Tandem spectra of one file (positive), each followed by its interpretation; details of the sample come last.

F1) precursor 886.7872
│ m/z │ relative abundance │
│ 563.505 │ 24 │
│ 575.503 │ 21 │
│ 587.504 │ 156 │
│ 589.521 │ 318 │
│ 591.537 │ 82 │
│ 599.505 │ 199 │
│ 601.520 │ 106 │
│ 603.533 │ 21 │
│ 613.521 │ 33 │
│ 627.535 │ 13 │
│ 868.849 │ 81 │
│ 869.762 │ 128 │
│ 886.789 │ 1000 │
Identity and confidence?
Lipid: TG 53:4 (C56H100O6, [M+NH4]+). It comes off at 10.3 min.
Fragment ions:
- 886.789 C56H104NO6+ precursor
- 869.762 C56H101O6+
- 627.535 C41H71O4+
- 613.521 C40H69O4+
- 603.533 C39H71O4+
- 601.520 C39H69O4+
- 599.505 C39H67O4+
- 591.537 C38H71O4+
- 589.521 C38H69O4+
- 587.504 C38H67O4+
- 575.503 C37H67O4+
- 563.505 C36H67O4+

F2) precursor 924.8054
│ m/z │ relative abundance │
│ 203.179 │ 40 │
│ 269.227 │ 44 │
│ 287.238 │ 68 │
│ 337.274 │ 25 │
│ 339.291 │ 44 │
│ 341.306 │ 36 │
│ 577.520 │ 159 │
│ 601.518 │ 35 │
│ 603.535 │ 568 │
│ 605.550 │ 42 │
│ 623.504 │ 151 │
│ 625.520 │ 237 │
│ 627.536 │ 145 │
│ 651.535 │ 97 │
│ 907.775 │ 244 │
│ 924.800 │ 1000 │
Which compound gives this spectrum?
[M+NH4]+ of TG 56:6, C59H102O6 (rule-based lipid annotation). Sum composition; the individual chains are not resolved. It comes off at 10.4 min.
Fragment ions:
- 924.800 C59H106NO6+ precursor
- 907.775 C59H103O6+
- 651.535 C43H71O4+
- 627.536 C41H71O4+
- 625.520 C41H69O4+
- 623.504 C41H67O4+
- 605.550 C39H73O4+
- 603.535 C39H71O4+
- 601.518 C39H69O4+
- 577.520 C37H69O4+
- 341.306 C21H41O3+
- 339.291 C21H39O3+
- 337.274 C21H37O3+
- 287.238 C20H31O+
- 269.227 C20H29+
- 203.179 C15H23+

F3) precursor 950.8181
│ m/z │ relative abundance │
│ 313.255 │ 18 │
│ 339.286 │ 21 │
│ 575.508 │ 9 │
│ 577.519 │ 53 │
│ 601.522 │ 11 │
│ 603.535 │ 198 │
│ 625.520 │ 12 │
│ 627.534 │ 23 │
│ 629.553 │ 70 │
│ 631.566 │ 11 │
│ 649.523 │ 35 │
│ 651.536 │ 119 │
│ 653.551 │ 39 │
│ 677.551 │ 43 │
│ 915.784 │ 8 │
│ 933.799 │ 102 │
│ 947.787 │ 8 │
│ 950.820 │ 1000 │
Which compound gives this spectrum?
The ion is C61H108NO6+. Class: Glycerolipids. It comes off at 10.4 min.
Fragment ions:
- 950.820 C61H108NO6+ precursor
- 915.784 C61H103O5+
- 677.551 C45H73O4+
- 653.551 C43H73O4+
- 651.536 C43H71O4+
- 649.523 C39H71NO6+•
- 631.566 C41H75O4+
- 627.534 C41H71O4+
- 625.520 C41H69O4+
- 603.535 C39H71O4+
- 577.519 C37H69O4+

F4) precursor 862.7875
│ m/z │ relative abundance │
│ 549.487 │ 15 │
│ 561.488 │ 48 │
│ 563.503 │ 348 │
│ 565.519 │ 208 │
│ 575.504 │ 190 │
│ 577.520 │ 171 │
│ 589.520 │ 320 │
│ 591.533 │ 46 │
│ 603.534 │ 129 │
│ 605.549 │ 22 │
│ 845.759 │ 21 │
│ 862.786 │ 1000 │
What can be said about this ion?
Lipid: TG 51:2 (C54H100O6, [M+NH4]+). It comes off at 10.5 min.
Fragment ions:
- 862.786 C54H104NO6+ precursor
- 845.759 C54H101O6+
- 605.549 C39H73O4+
- 603.534 C39H71O4+
- 591.533 C38H71O4+
- 589.520 C38H69O4+
- 577.520 C37H69O4+
- 575.504 C37H67O4+
- 565.519 C36H69O4+
- 563.503 C36H67O4+
- 561.488 C36H65O4+
- 549.487 C35H65O4+

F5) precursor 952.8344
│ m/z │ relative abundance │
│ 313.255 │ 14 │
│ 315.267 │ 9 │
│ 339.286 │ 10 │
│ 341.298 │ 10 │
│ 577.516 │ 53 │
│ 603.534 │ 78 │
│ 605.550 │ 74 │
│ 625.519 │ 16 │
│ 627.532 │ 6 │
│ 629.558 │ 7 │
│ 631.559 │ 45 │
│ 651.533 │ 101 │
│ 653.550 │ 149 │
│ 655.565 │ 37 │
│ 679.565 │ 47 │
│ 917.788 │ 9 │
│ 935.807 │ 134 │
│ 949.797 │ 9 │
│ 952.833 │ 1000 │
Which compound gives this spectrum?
[M+NH4]+ of TG 58:6, C61H106O6 (rule-based lipid annotation). It comes off at 10.6 min.
Fragment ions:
- 952.833 C61H110NO6+ precursor
- 935.807 C61H107O6+
- 679.565 C45H75O4+
- 655.565 C43H75O4+
- 653.550 C43H73O4+
- 651.533 C43H71O4+
- 627.532 C41H71O4+
- 625.519 C41H69O4+
- 605.550 C39H73O4+
- 603.534 C39H71O4+
- 577.516 C37H69O4+
- 315.267 C22H35O+

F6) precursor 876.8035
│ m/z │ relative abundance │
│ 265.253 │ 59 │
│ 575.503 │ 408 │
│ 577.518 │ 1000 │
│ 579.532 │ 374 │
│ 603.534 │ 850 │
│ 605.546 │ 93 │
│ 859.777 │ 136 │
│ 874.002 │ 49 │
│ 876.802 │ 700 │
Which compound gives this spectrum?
triacylglycerol; TG 52:2; C55H102O6; [M+NH4]+. Sum composition; the individual chains are not resolved. It comes off at 10.6 min.
Fragment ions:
- 876.802 C55H106NO6+ precursor
- 859.777 C55H103O6+
- 605.546 C39H73O4+
- 603.534 C39H71O4+
- 579.532 C37H71O4+
- 577.518 C37H69O4+
- 575.503 C37H67O4+
- 265.253 C18H33O+

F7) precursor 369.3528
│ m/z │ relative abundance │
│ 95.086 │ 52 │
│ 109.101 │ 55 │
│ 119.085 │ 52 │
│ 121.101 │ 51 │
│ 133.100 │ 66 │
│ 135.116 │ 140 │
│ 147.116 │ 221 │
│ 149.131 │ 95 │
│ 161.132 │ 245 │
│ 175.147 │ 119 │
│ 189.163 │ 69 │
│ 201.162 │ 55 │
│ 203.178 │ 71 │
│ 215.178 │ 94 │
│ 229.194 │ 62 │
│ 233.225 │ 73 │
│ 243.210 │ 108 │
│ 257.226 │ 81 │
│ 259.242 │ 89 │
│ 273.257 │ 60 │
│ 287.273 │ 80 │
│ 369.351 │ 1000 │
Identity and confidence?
The ion is C27H45+. Class: Steroids and steroid derivatives. It comes off at 10.6 min.
Fragment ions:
- 369.351 C27H45+ precursor
- 287.273 C21H35+
- 273.257 C20H33+
- 259.242 C19H31+
- 257.226 C19H29+
- 243.210 C18H27+
- 233.225 C17H29+
- 229.194 C17H25+
- 215.178 C16H23+
- 203.178 C15H23+
- 201.162 C15H21+
- 189.163 C14H21+
- 175.147 C13H19+
- 161.132 C12H17+
- 149.131 C11H17+
- 147.116 C11H15+
- 135.116 C10H15+
- 133.100 C10H13+
- 121.101 C9H13+
- 119.085 C9H11+
- 109.101 C8H13+
- 95.086 C7H11+

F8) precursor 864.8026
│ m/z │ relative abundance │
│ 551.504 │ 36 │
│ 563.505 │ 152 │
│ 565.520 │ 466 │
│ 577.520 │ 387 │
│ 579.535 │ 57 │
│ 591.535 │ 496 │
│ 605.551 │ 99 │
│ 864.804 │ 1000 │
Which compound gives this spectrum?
triacylglycerol; TG 51:1; C54H102O6; [M+NH4]+. It comes off at 10.7 min.
Fragment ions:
- 864.804 C54H106NO6+ precursor
- 605.551 C39H73O4+
- 591.535 C38H71O4+
- 579.535 C37H71O4+
- 577.520 C37H69O4+
- 565.520 C36H69O4+
- 563.505 C36H67O4+
- 551.504 C35H67O4+

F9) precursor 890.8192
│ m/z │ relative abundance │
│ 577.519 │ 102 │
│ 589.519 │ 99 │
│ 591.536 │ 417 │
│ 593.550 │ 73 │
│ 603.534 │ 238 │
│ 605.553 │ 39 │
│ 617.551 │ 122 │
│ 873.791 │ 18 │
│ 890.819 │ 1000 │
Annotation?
triacylglycerol; TG 53:2; C56H104O6; [M+NH4]+. Sum composition; the individual chains are not resolved. It comes off at 10.8 min.
Fragment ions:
- 890.819 C56H108NO6+ precursor
- 873.791 C56H105O6+
- 617.551 C40H73O4+
- 605.553 C39H73O4+
- 603.534 C39H71O4+
- 593.550 C38H73O4+
- 591.536 C38H71O4+
- 589.519 C38H69O4+
- 577.519 C37H69O4+

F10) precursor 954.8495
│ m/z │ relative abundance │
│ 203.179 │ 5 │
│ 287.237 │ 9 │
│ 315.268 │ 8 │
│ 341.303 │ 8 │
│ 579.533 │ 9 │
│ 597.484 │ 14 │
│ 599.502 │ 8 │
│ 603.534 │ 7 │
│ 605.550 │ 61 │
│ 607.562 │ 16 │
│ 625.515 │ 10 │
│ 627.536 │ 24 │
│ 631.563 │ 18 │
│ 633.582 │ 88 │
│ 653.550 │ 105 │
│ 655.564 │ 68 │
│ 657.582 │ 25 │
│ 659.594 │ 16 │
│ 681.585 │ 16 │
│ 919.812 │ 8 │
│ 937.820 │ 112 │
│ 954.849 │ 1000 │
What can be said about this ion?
Level 3: TG 58:5 | C61H108O6 | [M+NH4]+. It comes off at 10.8 min.
Fragment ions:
- 954.849 C61H112NO6+ precursor
- 937.820 C61H109O6+
- 919.812 C61H107O5+
- 681.585 C45H77O4+
- 659.594 C43H79O4+
- 657.582 C43H77O4+
- 655.564 C43H75O4+
- 653.550 C43H73O4+
- 633.582 C41H77O4+
- 631.563 C41H75O4+
- 627.536 C41H71O4+
- 625.515 C41H69O4+
- 607.562 C39H75O4+
- 605.550 C39H73O4+
- 603.534 C39H71O4+
- 599.502 C39H67O4+
- 597.484 C39H65O4+
- 579.533 C37H71O4+
- 341.303 C21H41O3+
- 315.268 C22H35O+
- 287.237 C20H31O+
- 203.179 C15H23+

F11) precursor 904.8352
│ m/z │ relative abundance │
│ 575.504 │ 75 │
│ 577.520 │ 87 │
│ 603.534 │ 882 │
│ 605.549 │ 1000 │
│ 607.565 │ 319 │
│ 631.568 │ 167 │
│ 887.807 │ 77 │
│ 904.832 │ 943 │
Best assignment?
triacylglycerol; TG 54:2; C57H106O6; [M+NH4]+. Only the total of carbons and double bonds is known. It comes off at 10.8 min.
Fragment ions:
- 904.832 C57H110NO6+ precursor
- 887.807 C57H107O6+
- 631.568 C41H75O4+
- 607.565 C39H75O4+
- 605.549 C39H73O4+
- 603.534 C39H71O4+
- 577.520 C37H69O4+
- 575.504 C37H67O4+

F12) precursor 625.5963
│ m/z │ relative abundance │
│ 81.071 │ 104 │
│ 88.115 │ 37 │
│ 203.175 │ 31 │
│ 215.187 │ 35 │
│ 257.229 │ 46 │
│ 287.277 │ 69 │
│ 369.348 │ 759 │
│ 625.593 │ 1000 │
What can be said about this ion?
No confident match or formula. It comes off at 10.9 min.

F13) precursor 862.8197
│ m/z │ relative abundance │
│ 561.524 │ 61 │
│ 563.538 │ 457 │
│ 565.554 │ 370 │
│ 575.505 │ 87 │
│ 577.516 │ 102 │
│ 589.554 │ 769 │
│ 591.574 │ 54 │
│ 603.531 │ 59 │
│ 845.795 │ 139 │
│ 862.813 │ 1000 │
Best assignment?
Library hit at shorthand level: TG O-52:2 | C55H104O5 | [M+NH4]+. Sum composition; the individual chains are not resolved. It comes off at 11.0 min.
Fragment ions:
- 862.813 C55H108NO5+ precursor
- 845.795 C55H105O5+
- 589.554 C39H73O3+
- 577.516 C37H69O4+
- 565.554 C37H73O3+
- 563.538 C37H71O3+
- 561.524 C37H69O3+

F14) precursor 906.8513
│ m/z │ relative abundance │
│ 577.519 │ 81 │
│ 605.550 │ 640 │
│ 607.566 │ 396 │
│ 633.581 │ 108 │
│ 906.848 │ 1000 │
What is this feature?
triacylglycerol; TG 54:1; C57H108O6; [M+NH4]+. It comes off at 11.1 min.
Fragment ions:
- 906.848 C57H112NO6+ precursor
- 633.581 C41H77O4+
- 607.566 C39H75O4+
- 605.550 C39H73O4+
- 577.519 C37H69O4+

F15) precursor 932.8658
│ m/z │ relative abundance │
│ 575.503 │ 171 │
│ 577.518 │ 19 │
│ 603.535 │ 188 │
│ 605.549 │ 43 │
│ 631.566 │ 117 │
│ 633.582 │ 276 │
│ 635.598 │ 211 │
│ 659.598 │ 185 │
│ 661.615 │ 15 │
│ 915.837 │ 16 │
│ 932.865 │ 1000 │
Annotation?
Level 3: TG 56:2 | C59H110O6 | [M+NH4]+. Only the total of carbons and double bonds is known. It comes off at 11.1 min.
Fragment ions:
- 932.865 C59H114NO6+ precursor
- 915.837 C59H111O6+
- 661.615 C43H81O4+
- 659.598 C43H79O4+
- 635.598 C41H79O4+
- 633.582 C41H77O4+
- 631.566 C41H75O4+
- 605.549 C39H73O4+
- 603.535 C39H71O4+
- 577.518 C37H69O4+
- 575.503 C37H67O4+

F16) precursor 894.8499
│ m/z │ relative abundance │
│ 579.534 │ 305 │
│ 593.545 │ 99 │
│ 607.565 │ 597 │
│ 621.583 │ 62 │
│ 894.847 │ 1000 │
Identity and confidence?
Lipid: TG 53:0 (C56H108O6, [M+NH4]+). Only the total of carbons and double bonds is known. It comes off at 11.1 min.
Fragment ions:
- 894.847 C56H112NO6+ precursor
- 621.583 C40H77O4+
- 607.565 C39H75O4+
- 579.534 C37H71O4+

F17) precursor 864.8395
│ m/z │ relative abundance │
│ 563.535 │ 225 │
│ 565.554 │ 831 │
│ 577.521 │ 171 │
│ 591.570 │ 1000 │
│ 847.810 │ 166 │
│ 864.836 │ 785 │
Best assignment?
Best ion formula, uncertain: C55H110NO5+. It comes off at 11.2 min.
Fragment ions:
- 864.836 C55H110NO5+ precursor
- 847.810 C55H107O5+
- 591.570 C39H75O3+
- 565.554 C37H73O3+

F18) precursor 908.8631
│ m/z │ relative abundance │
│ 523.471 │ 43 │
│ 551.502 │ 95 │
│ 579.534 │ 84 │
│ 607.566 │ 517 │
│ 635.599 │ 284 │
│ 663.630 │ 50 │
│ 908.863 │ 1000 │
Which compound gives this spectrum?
triacylglycerol; TG 54:0; C57H110O6; [M+NH4]+. It comes off at 11.3 min.
Fragment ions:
- 908.863 C57H114NO6+ precursor
- 663.630 C43H83O4+
- 635.599 C41H79O4+
- 607.566 C39H75O4+
- 579.534 C37H71O4+
- 551.502 C35H67O4+
- 523.471 C33H63O4+

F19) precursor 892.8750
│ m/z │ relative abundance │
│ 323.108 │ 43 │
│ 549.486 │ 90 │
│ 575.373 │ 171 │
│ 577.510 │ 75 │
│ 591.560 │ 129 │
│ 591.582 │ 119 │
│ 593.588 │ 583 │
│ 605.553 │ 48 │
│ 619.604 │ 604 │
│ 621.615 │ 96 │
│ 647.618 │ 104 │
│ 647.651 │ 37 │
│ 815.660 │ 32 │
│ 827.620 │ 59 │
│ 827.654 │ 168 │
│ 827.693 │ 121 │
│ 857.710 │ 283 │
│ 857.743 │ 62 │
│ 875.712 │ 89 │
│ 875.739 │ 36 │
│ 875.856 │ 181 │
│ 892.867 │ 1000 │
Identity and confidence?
The ion is C57H114NO5+. Class: Glycerolipids. It comes off at 11.5 min.
Fragment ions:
- 892.867 C57H114NO5+ precursor
- 621.615 C41H81O3+
- 619.604 C41H79O3+
- 593.588 C39H77O3+

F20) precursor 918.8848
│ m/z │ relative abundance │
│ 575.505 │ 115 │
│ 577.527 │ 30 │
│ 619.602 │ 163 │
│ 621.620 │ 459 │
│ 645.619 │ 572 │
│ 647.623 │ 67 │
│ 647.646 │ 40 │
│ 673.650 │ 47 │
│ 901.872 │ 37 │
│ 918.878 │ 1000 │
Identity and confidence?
Best ion formula, uncertain: C59H116NO5+. It comes off at 11.5 min.
Fragment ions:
- 918.878 C59H116NO5+ precursor
- 673.650 C45H85O3+
- 645.619 C43H81O3+
- 621.620 C41H81O3+
- 619.602 C41H79O3+

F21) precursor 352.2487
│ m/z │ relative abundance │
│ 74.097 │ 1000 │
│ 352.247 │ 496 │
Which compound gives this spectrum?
The ion is C20H34NO4+. It comes off at 11.7 min.
Fragment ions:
- 352.247 C20H34NO4+ precursor
- 74.097 C4H12N+

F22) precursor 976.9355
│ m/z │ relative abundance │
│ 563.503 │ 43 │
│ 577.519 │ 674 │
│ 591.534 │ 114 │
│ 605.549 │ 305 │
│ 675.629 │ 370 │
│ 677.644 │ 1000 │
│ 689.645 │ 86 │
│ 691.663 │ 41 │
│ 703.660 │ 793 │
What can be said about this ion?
C62H122NO6+; most likely C62H118O6 as [M+NH4]+. No structure assigned. Class: Glycerolipids. It comes off at 11.7 min.
Fragment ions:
- 703.660 C46H87O4+
- 691.663 C45H87O4+
- 689.645 C45H85O4+
- 677.644 C44H85O4+
- 675.629 C44H83O4+
- 605.549 C39H73O4+
- 591.534 C38H71O4+
- 577.519 C37H69O4+
- 563.503 C36H67O4+

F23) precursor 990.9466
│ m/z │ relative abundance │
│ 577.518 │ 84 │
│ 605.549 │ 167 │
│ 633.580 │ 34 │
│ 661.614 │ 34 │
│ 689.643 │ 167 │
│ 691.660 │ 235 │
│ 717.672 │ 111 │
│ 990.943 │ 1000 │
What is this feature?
[M+NH4]+ of TG 60:1, C63H120O6 (rule-based lipid annotation). Sum composition; the individual chains are not resolved. It comes off at 11.8 min.
Fragment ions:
- 990.943 C63H124NO6+ precursor
- 717.672 C47H89O4+
- 691.660 C45H87O4+
- 689.643 C45H85O4+
- 661.614 C43H81O4+
- 633.580 C41H77O4+
- 605.549 C39H73O4+
- 577.518 C37H69O4+

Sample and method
Method: positive mode QTOF
Run type: pooled QC
Project: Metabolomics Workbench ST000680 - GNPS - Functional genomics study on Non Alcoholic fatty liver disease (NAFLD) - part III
Tags: Metabolomics Workbench, ST000680, MS analysis
